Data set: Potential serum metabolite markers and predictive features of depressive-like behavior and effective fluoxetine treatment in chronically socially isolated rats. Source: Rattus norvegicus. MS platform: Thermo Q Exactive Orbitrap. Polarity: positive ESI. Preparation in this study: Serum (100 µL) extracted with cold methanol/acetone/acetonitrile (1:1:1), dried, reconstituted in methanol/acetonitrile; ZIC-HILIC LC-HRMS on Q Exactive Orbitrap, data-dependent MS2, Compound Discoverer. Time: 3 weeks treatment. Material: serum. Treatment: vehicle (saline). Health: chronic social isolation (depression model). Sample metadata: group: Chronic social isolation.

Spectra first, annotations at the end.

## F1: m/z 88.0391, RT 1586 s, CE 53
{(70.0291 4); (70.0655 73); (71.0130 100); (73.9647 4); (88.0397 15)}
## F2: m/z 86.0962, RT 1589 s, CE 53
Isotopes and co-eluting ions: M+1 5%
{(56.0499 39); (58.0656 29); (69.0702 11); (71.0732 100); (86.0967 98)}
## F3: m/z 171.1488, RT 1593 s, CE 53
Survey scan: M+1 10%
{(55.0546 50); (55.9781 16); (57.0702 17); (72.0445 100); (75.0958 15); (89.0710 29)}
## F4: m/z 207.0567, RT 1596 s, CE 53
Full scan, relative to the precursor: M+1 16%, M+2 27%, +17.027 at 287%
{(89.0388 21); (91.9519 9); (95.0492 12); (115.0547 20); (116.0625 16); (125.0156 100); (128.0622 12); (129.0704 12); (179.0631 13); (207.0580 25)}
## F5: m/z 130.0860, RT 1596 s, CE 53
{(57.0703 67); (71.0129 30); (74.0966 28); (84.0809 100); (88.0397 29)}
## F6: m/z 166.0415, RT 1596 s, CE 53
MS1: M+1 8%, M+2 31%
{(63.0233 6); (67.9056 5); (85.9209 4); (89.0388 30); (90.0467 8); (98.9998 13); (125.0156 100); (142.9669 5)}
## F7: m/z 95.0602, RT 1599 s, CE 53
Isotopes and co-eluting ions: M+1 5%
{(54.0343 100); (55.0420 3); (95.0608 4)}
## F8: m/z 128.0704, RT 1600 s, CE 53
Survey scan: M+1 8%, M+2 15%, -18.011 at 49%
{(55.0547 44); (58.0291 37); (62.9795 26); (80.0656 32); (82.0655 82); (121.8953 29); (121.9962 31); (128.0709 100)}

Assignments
F1 (88.0391): Composition C3H6NO2+; not identified further.
Assigned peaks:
88.0397 precursor
71.0130 C3H3O2+
F2 (86.0962): Composition C5H12N+; not identified further.
Assigned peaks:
86.0967 precursor
69.0702 C5H9+
58.0656 C3H8N+
56.0499 C3H6N+
F3 (171.1488): C9H19N2O+; most likely C9H18N2O as [M+H]+. No structure assigned.
Assigned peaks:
89.0710 C3H9N2O+
72.0445 C3H6NO+
57.0702 C4H9+
55.0546 C4H7+
Possible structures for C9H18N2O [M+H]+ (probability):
3-Cyclohexyl-1,1-dimethylurea, CN(C)C(=O)NC1CCCCC1: 0.10
N,N,4,4,6-pentamethyl-5,6-dihydro-1,3-oxazin-2-amine, CC1CC(C)(C)N=C(N(C)C)O1: 0.09
other: 0.81
F4 (207.0567): Composition C12H12ClO+; not identified further.
Assigned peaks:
207.0580 precursor
179.0631 C11H12Cl+
129.0704 C10H9+
128.0622 C10H8+•
125.0156 C7H6Cl+
116.0625 C9H8+•
115.0547 C9H7+
95.0492 C6H7O+
89.0388 C7H5+
F5 (130.0860): Composition C6H12NO2+; not identified further. Estimated probability 1.00.
Assigned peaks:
88.0397 C3H6NO2+
84.0809 C5H10N+
74.0966 C4H12N+
71.0129 C3H3O2+
57.0703 C4H9+
Possible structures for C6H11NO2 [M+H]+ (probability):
Pipecolic acid, O=C(O)C1CCCCN1: 0.10
other: 0.90
F6 (166.0415): Composition C9H9ClN+; not identified further. Estimated probability 0.99.
Assigned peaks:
125.0156 C7H6Cl+
98.9998 C5H4Cl+
89.0388 C7H5+
63.0233 C5H3+
F7 (95.0602): Composition C5H7N2+; not identified further. Estimated probability 0.97.
Assigned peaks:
95.0608 precursor
54.0343 C3H4N+
F8 (128.0704): Composition C6H10NO2+; not identified further.
Assigned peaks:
128.0709 precursor
82.0655 C5H8N+
58.0291 C2H4NO+
55.0547 C4H7+
Possible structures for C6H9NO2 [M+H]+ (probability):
2,3,4,5-tetrahydropyridine-2-carboxylic acid, O=C(O)C1CCCC=N1: 0.22
4-Methylene-proline, C=C1CNC(C(=O)O)C1: 0.12
4-methyl-2-pyrroline-5-carboxylic acid, CC1C=CNC1C(=O)O: 0.10
other: 0.56
